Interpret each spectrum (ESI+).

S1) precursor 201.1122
201.112 | 12 C10H17O4+ (precursor); 183.101 | 7 C10H15O3+; 141.091 | 100 C8H13O2+; 129.054 | 84 C6H9O3+; 111.044 | 79 C6H7O2+; 101.060 | 43 C5H9O2+; 87.044 | 6 C4H7O2+; 83.049 | 33 C5H7O+; 81.070 | 7 C6H9+
Result: Ion formula C10H17O4+; adduct and structure open. Possibly formed in the source. Estimated probability 0.99. RT 415 s.

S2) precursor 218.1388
201.112 | 54 C10H17O4+; 183.102 | 28 C10H15O3+; 141.091 | 94 C8H13O2+; 129.055 | 100 C6H9O3+; 111.044 | 43 C6H7O2+; 101.060 | 24 C5H9O2+; 83.049 | 13 C5H7O+
Result: Ion formula C10H20NO4+; adduct and structure open. Estimated probability 1.00. RT 417 s.

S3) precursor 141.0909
141.091 | 39 C8H13O2+ (precursor); 123.080 | 46 C8H11O+; 99.080 | 8 C6H11O+; 95.086 | 29 C7H11+; 87.044 | 76 C4H7O2+; 81.070 | 100 C6H9+; 79.054 | 62 C6H7+; 75.044 | 13 C3H7O2+
Result: Ion formula C8H13O2+; adduct and structure open. Estimated probability 1.00. RT 418 s.

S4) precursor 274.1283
274.128 | 4 C12H20NO6+ (precursor); 257.102 | 32 C12H17O6+; 239.091 | 7 C12H15O5+; 197.081 | 3; 129.054 | 100 C6H9O3+; 111.044 | 60 C6H7O2+; 83.049 | 7 C5H7O+
Result: Ion formula C12H20NO6+; adduct and structure open. Estimated probability 1.00. RT 419 s.

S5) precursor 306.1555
271.117 | 13 C13H19O6+; 253.108 | 7 C13H17O5+; 239.092 | 5 C12H15O5+; 211.096 | 3; 197.080 | 3; 161.081 | 3; 143.070 | 100 C7H11O3+; 129.055 | 33 C6H9O3+; 125.060 | 5 C7H9O2+; 111.044 | 45 C6H7O2+; 101.060 | 7 C5H9O2+; 83.049 | 5 C5H7O+
Result: C13H24NO7+; most likely C13H20O7 as [M+NH4]+. No structure assigned. Estimated probability 0.99. RT 420 s.

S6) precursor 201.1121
201.112 | 12 C10H17O4+ (precursor); 183.102 | 7 C10H15O3+; 141.091 | 100 C8H13O2+; 129.055 | 80 C6H9O3+; 111.044 | 76 C6H7O2+; 101.060 | 41 C5H9O2+; 87.044 | 6 C4H7O2+; 83.049 | 32 C5H7O+; 81.070 | 6 C6H9+
Result: Ion formula C10H17O4+; adduct and structure open. Possibly formed in the source. Estimated probability 0.99. RT 420 s.

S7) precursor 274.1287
257.102 | 27 C12H17O6+; 239.091 | 8 C12H15O5+; 197.081 | 4 C10H13O4+; 129.055 | 100 C6H9O3+; 121.065 | 6 C8H9O+; 111.044 | 58 C6H7O2+; 83.049 | 6 C5H7O+
Result: Ion formula C12H20NO6+; adduct and structure open. Estimated probability 1.00. RT 425 s.

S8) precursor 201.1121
201.112 | 13 C10H17O4+ (precursor); 183.101 | 8 C10H15O3+; 141.091 | 100 C8H13O2+; 129.054 | 83 C6H9O3+; 111.044 | 79 C6H7O2+; 101.060 | 41 C5H9O2+; 87.044 | 6 C4H7O2+; 83.049 | 33 C5H7O+; 81.070 | 6 C6H9+
Result: Ion formula C10H17O4+; adduct and structure open. Estimated probability 0.99. RT 426 s.

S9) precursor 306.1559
271.117 | 15 C13H19O6+; 253.107 | 3; 239.092 | 7 C12H15O5+; 143.070 | 100 C7H11O3+; 129.055 | 21 C6H9O3+; 113.060 | 3; 111.044 | 53 C6H7O2+; 101.060 | 6 C5H9O2+; 83.049 | 5 C5H7O+
Result: C13H24NO7+; most likely C13H20O7 as [M+NH4]+. No structure assigned. Estimated probability 0.99. RT 426 s.

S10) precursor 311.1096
311.110 | 100 C13H20NaO7+ (precursor); 293.100 | 4 C13H18NaO6+; 279.084 | 14 C12H16NaO6+; 270.098 | 2; 224.092 | 16; 183.063 | 21 C7H12NaO4+; 182.055 | 1; 181.048 | 2 C7H10NaO4+; 168.102 | 2; 167.031 | 2 C6H8NaO4+; 156.029 | 15; 151.036 | 3 C6H8NaO3+; 139.039 | 1; 91.054 | 1 C7H7+
Result: Ion formula C13H20NaO7+; adduct and structure open. Possibly formed in the source. Estimated probability 0.91. RT 429 s.

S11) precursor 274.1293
257.102 | 20 C12H17O6+; 239.093 | 6; 214.107 | 100 C10H16NO4+; 186.113 | 61 C9H16NO3+; 158.118 | 7 C8H16NO2+; 158.045 | 15 C6H8NO4+; 146.045 | 14 C5H8NO4+; 130.123 | 5 C7H16NO+; 130.050 | 17 C5H8NO3+; 129.055 | 73 C6H9O3+; 111.044 | 46 C6H7O2+; 102.055 | 7 C4H8NO2+; 101.060 | 5 C5H9O2+; 83.049 | 7 C5H7O+
Result: Ion formula C12H20NO6+; adduct and structure open. Estimated probability 1.00. RT 431 s.

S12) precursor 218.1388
201.112 | 65 C10H17O4+; 183.102 | 28 C10H15O3+; 172.097 | 4 C8H14NO3+; 155.107 | 4; 141.091 | 100 C8H13O2+; 129.055 | 99 C6H9O3+; 113.060 | 4 C6H9O2+; 111.044 | 42 C6H7O2+; 104.034 | 4; 101.060 | 24 C5H9O2+; 83.049 | 12 C5H7O+; 81.070 | 4
Result: Ion formula C10H20NO4+; adduct and structure open. Estimated probability 1.00. RT 431 s.

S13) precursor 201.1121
201.112 | 12 C10H17O4+ (precursor); 183.102 | 8 C10H15O3+; 141.091 | 100 C8H13O2+; 129.055 | 79 C6H9O3+; 111.044 | 75 C6H7O2+; 101.060 | 41 C5H9O2+; 87.044 | 6 C4H7O2+; 83.049 | 32 C5H7O+; 81.070 | 5 C6H9+
Result: Ion formula C10H17O4+; adduct and structure open. Estimated probability 0.99. RT 432 s.

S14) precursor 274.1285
257.102 | 25 C12H17O6+; 239.092 | 7 C12H15O5+; 214.107 | 15 C10H16NO4+; 197.081 | 4 C10H13O4+; 186.113 | 9 C9H16NO3+; 129.055 | 100 C6H9O3+; 113.060 | 4 C6H9O2+; 111.044 | 61 C6H7O2+; 83.049 | 7 C5H7O+
Result: Ion formula C12H20NO6+; adduct and structure open. Estimated probability 1.00. RT 437 s.

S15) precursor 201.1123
201.112 | 13 C10H17O4+ (precursor); 183.102 | 7 C10H15O3+; 141.091 | 100 C8H13O2+; 129.055 | 79 C6H9O3+; 111.044 | 74 C6H7O2+; 101.060 | 40 C5H9O2+; 97.028 | 14 C5H5O2+; 87.044 | 5 C4H7O2+; 83.049 | 31 C5H7O+; 81.070 | 5 C6H9+
Result: Ion formula C10H17O4+; adduct and structure open. Estimated probability 0.99. RT 438 s.

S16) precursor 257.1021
257.101 | 6 C12H17O6+ (precursor); 239.091 | 7 C12H15O5+; 197.129 | 9; 197.081 | 6 C10H13O4+; 146.118 | 7; 129.055 | 100 C6H9O3+; 127.039 | 5 C6H7O3+; 115.039 | 32 C5H7O3+; 113.060 | 9 C6H9O2+; 111.044 | 87 C6H7O2+; 99.044 | 7 C5H7O2+; 86.097 | 10; 84.045 | 5; 83.049 | 18 C5H7O+
Result: Possibly a dimer, [2M+H]+, monomer C6H8O3 (ion C12H17O6+). Possibly an in-source product of S14. RT 438 s.

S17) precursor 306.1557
271.118 | 8 C13H19O6+; 257.102 | 8 C12H17O6+; 239.091 | 9 C12H15O5+; 234.076 | 9; 204.066 | 4 C11H10NO3+; 161.081 | 3; 143.070 | 100 C7H11O3+; 131.070 | 5 C6H11O3+; 129.055 | 51 C6H9O3+; 113.060 | 6 C6H9O2+; 111.044 | 57 C6H7O2+; 101.060 | 4 C5H9O2+; 83.049 | 7 C5H7O+
Result: C13H24NO7+; most likely C13H20O7 as [M+NH4]+. No structure assigned. Estimated probability 0.99. RT 438 s.

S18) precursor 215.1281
215.128 | 14 C11H19O4+ (precursor); 183.102 | 11 C10H15O3+; 143.070 | 83 C7H11O3+; 141.091 | 95 C8H13O2+; 129.055 | 11 C6H9O3+; 115.075 | 54 C6H11O2+; 111.044 | 100 C6H7O2+; 101.060 | 13 C5H9O2+; 83.049 | 30 C5H7O+; 81.070 | 5 C6H9+
Result: Ion formula C11H19O4+; adduct and structure open. Estimated probability 1.00. RT 439 s.

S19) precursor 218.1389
201.112 | 60 C10H17O4+; 183.102 | 25 C10H15O3+; 176.972 | 9; 158.081 | 27 C7H12NO3+; 141.091 | 96 C8H13O2+; 129.055 | 100 C6H9O3+; 111.044 | 44 C6H7O2+; 101.060 | 26 C5H9O2+; 98.060 | 10; 83.049 | 14 C5H7O+
Result: Ion formula C10H20NO4+; adduct and structure open. Estimated probability 1.00. RT 439 s.

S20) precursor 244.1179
244.116 | 11 C11H18NO5+ (precursor); 227.092 | 50 C11H15O5+; 198.112 | 24 C10H16NO3+; 184.133 | 28; 184.097 | 3; 181.086 | 7 C10H13O3+; 142.050 | 8; 131.070 | 78 C6H11O3+; 113.060 | 100 C6H9O2+; 102.055 | 5; 97.028 | 76 C5H5O2+; 85.065 | 35 C5H9O+
Result: Ion formula C11H18NO5+; adduct and structure open. Estimated probability 0.99. RT 439 s.

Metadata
Source: Serratia plymuthica
Mass spectrometer: Q-Exactive
Preparation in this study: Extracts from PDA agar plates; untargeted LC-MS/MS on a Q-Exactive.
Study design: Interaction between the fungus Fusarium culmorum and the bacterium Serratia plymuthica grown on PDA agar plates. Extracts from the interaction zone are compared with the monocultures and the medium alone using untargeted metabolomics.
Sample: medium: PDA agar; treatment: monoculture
Study: Fusarium - Serratia Interaction
MassIVE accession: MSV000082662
